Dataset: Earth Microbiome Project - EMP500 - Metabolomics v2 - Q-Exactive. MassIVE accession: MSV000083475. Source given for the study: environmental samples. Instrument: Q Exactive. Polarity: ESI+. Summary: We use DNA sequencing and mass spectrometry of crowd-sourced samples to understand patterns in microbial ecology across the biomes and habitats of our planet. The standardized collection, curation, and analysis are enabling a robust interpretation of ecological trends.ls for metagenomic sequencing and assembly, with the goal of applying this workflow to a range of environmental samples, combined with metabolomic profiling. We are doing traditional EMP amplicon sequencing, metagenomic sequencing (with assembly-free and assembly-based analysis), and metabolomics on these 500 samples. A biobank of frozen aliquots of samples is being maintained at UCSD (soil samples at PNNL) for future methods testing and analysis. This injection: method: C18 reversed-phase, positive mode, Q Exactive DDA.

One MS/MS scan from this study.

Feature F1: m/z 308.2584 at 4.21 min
112.1121 884 C7H14N+
140.1068 60 C8H14NO+
182.1539 629 C11H20NO+
290.2491 50 C19H32NO+
308.2581 999 C19H34NO2+ (precursor)

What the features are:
F1 (308.2584): Ion formula C19H34NO2+; adduct and structure open.
